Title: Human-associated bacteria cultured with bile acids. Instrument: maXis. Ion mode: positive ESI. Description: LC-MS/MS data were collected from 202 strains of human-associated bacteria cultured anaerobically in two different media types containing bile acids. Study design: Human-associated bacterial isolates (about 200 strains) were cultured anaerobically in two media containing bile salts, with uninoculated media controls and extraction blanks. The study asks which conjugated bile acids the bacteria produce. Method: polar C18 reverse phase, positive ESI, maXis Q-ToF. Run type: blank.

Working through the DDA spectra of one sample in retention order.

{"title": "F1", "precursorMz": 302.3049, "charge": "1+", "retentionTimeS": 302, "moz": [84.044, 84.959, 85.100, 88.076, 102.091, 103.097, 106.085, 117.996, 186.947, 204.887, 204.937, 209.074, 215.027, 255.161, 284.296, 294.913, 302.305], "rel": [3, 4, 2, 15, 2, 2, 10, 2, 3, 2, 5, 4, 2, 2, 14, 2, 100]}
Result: Composition C18H40NO2+; not identified further. (p = 1.00).
Fragment ions: 302.305 C18H40NO2+ precursor; 284.296 C18H38NO+ (loss of H2O); 106.085 C4H12NO2+ (loss of C14H28); 102.091 C5H12NO+; 88.076 C4H10NO+; 85.100 C6H13+
Candidates, with the chance of each: stearic acid, CCCCCCCCCCCCCCCCCC(=O)O as [M+NH4]+ (0.30); 2,2'-(Tetradecylimino)diethanol, CCCCCCCCCCCCCCN(CCO)CCO as [M+H]+ (0.24); something else (0.46)

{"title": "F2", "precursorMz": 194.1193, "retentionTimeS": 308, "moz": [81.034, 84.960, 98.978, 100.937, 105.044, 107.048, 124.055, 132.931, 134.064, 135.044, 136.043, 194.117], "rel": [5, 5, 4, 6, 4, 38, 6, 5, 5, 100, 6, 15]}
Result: No confident match or formula.

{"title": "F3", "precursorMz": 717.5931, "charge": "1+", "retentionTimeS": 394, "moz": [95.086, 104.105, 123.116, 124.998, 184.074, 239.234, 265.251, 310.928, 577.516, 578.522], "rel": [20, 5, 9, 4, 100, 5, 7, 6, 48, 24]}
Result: SM 35:1;O2, C40H81N2O6P, [M+H]+; sphingomyelin by its class-specific fragments.
Fragment ions: 265.251 C18H33O+; 184.074 C5H15NO4P+; 124.998 C4HN2O3+; 123.116 C9H15+; 95.086 C7H11+

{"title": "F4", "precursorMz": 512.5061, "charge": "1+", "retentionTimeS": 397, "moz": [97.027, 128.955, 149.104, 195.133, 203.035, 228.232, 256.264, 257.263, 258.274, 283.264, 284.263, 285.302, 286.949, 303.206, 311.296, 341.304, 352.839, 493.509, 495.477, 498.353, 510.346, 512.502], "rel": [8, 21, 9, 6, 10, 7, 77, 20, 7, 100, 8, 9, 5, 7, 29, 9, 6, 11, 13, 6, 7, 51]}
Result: Composition C32H66NO3+; not identified further. (p = 0.94).
Fragment ions: 512.502 C32H66NO3+ precursor; 495.477 C32H63O3+ (loss of NH3); 341.304 C21H41O3+ (loss of C11H25N); 311.296 C20H39O2+; 283.264 C18H35O2+; 256.264 C16H34NO+; 228.232 C14H30NO+

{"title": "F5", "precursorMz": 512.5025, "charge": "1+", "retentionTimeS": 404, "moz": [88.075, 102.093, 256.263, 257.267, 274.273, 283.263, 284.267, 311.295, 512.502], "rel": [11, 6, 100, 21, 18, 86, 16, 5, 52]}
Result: Composition C32H66NO3+; not identified further. (p = 0.99).
Fragment ions: 512.502 C32H66NO3+ precursor; 311.295 C20H39O2+; 283.263 C18H35O2+; 274.273 C16H36NO2+; 256.263 C16H34NO+; 88.075 C4H10NO+

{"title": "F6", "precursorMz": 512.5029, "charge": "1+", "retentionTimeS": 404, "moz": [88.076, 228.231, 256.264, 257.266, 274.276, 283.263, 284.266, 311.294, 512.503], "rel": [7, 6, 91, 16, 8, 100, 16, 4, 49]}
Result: Composition C32H66NO3+; not identified further. (p = 0.99).
Fragment ions: 512.503 C32H66NO3+ precursor; 311.294 C20H39O2+; 283.263 C18H35O2+; 256.264 C16H34NO+; 228.231 C14H30NO+; 88.076 C4H10NO+

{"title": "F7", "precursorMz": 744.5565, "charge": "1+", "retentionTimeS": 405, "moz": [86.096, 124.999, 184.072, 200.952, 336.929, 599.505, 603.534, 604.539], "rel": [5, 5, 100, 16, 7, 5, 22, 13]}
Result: Composition C41H79NO8P+; not identified further. (p = 0.95).
Fragment ions: 604.539 C35H75NO4P+ (loss of C6H4O4); 603.534 C39H71O4+ (loss of C2H8NO4P); 599.505 C39H67O4+ (loss of C2H12NO4P); 184.072 C5H15NO4P+; 124.999 C2H6O4P+; 86.096 C5H12N+

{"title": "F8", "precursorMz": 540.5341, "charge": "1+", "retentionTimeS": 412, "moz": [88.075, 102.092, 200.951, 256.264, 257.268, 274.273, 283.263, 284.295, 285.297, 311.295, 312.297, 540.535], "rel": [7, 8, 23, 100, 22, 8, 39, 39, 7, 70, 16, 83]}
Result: Composition C34H70NO3+; not identified further. (p = 0.99).
Fragment ions: 540.535 C34H70NO3+ precursor; 311.295 C20H39O2+; 284.295 C18H38NO+; 283.263 C18H35O2+; 274.273 C16H36NO2+; 256.264 C16H34NO+; 102.092 C5H12NO+; 88.075 C4H10NO+
